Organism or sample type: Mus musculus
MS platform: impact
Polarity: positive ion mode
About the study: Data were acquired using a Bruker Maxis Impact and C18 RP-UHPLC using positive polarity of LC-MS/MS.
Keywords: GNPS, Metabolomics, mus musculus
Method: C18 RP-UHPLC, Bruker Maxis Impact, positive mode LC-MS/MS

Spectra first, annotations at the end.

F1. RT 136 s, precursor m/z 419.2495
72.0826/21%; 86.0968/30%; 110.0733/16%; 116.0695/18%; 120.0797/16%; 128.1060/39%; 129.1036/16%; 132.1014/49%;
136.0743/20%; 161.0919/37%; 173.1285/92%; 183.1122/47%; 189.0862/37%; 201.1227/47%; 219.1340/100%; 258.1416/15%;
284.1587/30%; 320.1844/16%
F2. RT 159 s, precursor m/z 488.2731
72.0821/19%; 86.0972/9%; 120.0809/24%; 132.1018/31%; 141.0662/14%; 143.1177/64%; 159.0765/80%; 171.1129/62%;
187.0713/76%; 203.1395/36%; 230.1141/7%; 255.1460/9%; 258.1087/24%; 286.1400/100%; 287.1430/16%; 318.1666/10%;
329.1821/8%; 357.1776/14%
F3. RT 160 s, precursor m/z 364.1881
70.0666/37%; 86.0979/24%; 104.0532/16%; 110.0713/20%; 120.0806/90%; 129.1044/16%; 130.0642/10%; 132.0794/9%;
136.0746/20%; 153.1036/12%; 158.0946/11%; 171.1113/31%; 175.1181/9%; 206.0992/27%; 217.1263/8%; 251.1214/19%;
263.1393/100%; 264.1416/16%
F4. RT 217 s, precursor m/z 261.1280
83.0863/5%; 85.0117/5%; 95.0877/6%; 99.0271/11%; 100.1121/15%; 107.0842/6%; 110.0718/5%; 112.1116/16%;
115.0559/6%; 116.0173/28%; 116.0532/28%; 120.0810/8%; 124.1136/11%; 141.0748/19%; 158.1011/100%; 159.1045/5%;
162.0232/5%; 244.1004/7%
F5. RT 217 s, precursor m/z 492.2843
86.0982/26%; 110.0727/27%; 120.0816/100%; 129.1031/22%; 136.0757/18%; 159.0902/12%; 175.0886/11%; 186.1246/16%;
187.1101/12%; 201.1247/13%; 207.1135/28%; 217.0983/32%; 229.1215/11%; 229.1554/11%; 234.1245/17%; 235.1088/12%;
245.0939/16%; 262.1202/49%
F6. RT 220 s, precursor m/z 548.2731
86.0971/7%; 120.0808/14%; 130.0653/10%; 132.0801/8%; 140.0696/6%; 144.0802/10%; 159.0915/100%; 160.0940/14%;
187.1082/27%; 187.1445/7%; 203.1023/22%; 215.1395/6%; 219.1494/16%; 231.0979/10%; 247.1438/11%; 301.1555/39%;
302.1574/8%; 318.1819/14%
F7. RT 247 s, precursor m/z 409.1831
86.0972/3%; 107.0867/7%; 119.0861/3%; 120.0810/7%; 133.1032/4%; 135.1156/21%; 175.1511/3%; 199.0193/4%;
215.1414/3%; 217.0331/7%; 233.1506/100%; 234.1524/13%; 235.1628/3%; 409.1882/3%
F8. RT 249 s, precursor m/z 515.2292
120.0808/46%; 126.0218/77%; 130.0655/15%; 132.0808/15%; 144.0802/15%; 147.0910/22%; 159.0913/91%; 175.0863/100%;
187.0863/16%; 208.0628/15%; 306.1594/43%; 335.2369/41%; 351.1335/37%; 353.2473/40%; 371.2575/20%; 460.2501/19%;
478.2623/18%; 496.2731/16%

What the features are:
F1 (419.2495): Ion C18H35N4O7+, likely [M+H]+ of C18H34N4O7; structure open.
Peak formulas, by exact mass: 72.0826 = C4H10N+ | 86.0968 = C5H12N+ | 132.1014 = C6H14NO2+ | 161.0919 = C6H13N2O3+ | 173.1285 = C8H17N2O2+ | 183.1122 = C9H15N2O2+ | 189.0862 = C7H13N2O4+ | 201.1227 = C9H17N2O3+ | 219.1340 = C9H19N2O4+ | 320.1844 = C13H26N3O6+ (loss of C5H9NO)
Possible structures for C18H34N4O7 [M+H]+ (probability): CC(C)CC(NC(=O)C(CO)NC(=O)C(NC(=O)C(N)C(C)C)C(C)O)C(=O)O (in silico), p=6% | CCC(C)C(NC(=O)C(CO)NC(=O)C(NC(=O)C(N)C(C)C)C(C)O)C(=O)O (in silico), p=5% | something else, p=89%
F2 (488.2731): Ion C21H38N5O8+, likely [M+H]+ of C21H37N5O8; structure open.
Peak formulas, by exact mass: 72.0821 = C4H10N+ | 86.0972 = C5H12N+ | 132.1018 = C6H14NO2+ | 141.0662 = C6H9N2O2+ | 143.1177 = C7H15N2O+ | 159.0765 = C6H11N2O3+ | 171.1129 = C8H15N2O2+ | 187.0713 = C7H11N2O4+ | 203.1395 = C9H19N2O3+ | 230.1141 = C9H16N3O4+ | 258.1087 = C10H16N3O5+ | 286.1400 = C12H20N3O5+ | 318.1666 = C13H24N3O6+ | 329.1821 = C14H25N4O5+
Possible structures for C21H37N5O8 [M+H]+ (probability): CC(C)CC(NC(=O)C(C)NC(=O)C(CC(=O)O)NC(=O)C(C)NC(=O)C(N)C(C)C)C(=O)O (in silico), p=8% | CCC(C)C(NC(=O)C(C)NC(=O)C(CC(=O)O)NC(=O)C(C)NC(=O)C(N)C(C)C)C(=O)O (in silico), p=3% | something else, p=89%
F3 (364.1881): Ion C18H26N3O5+, likely [M+H]+ of C18H25N3O5; structure open.
Peak formulas, by exact mass: 70.0666 = C4H8N+ | 86.0979 = C5H12N+ | 110.0713 = C5H8N3+ | 130.0642 = C9H8N+ | 132.0794 = C9H10N+ | 136.0746 = C8H10NO+ | 153.1036 = C8H13N2O+ | 171.1113 = C8H15N2O2+ | 206.0992 = C15H12N+ | 251.1214 = C16H15N2O+ | 263.1393 = C14H19N2O3+
Possible structures for C18H25N3O5 [M+H]+ (probability): Thr-Pro-Phe, CC(O)C(N)C(=O)N1CCCC1C(=O)NC(Cc1ccccc1)C(=O)O, p=26% | something else, p=74%
F4 (261.1280): Composition C11H21N2O3S+; not identified further.
Peak formulas, by exact mass: 83.0863 = C6H11+ | 85.0117 = C4H5S+ | 99.0271 = C5H7S+ | 100.1121 = C6H14N+ | 107.0842 = C8H11+ | 112.1116 = C7H14N+ | 115.0559 = C9H7+ | 116.0173 = C4H6NOS+ | 116.0532 = C5H10NS+ | 124.1136 = C8H14N+ | 141.0748 = C8H13S+ | 158.1011 = C8H16NS+ | 162.0232 = C5H8NO3S+ (loss of C6H13N) | 244.1004 = C11H18NO3S+ (loss of NH3)
F5 (492.2843): Ion C24H38N5O6+, likely [M+H]+ of C24H37N5O6; structure open.
Peak formulas, by exact mass: 86.0982 = C5H12N+ | 136.0757 = C8H10NO+ | 159.0902 = C10H11N2+ | 175.0886 = C10H11N2O+ | 186.1246 = C8H16N3O2+ | 201.1247 = C9H17N2O3+ | 207.1135 = C11H15N2O2+ | 217.0983 = C12H13N2O2+ | 229.1554 = C11H21N2O3+ | 234.1245 = C12H16N3O2+ | 235.1088 = C12H15N2O3+
Possible structures for C24H37N5O6 [M+H]+ (probability): CCC(C)C(NC(=O)C(NC(=O)C(CC(N)=O)NC(=O)C(N)Cc1ccccc1)C(C)C)C(=O)O (in silico), p=9% | CC(C)CC(NC(=O)C(NC(=O)C(CC(N)=O)NC(=O)C(N)Cc1ccccc1)C(C)C)C(=O)O (in silico), p=7% | something else, p=84%
F6 (548.2731): Ion C26H38N5O8+, likely [M+H]+ of C26H37N5O8; structure open.
Peak formulas, by exact mass: 86.0971 = C5H12N+ | 130.0653 = C9H8N+ | 132.0801 = C9H10N+ | 144.0802 = C10H10N+ | 159.0915 = C10H11N2+ | 187.1082 = C8H15N2O3+ | 187.1445 = C9H19N2O2+ | 203.1023 = C8H15N2O4+ | 215.1395 = C10H19N2O3+ | 219.1494 = C13H19N2O+ | 231.0979 = C9H15N2O5+ | 247.1438 = C14H19N2O2+ | 301.1555 = C17H21N2O3+ | 318.1819 = C17H24N3O3+
F7 (409.1831): Ion C19H30NaO8+, likely [M+Na]+ of C19H30O8; structure open.
Peak formulas, by exact mass: 107.0867 = C8H11+ | 133.1032 = C10H13+ | 233.1506 = C13H22NaO2+ | 409.1882 = C19H30NaO8+ precursor
F8 (515.2292): No confident match or formula.
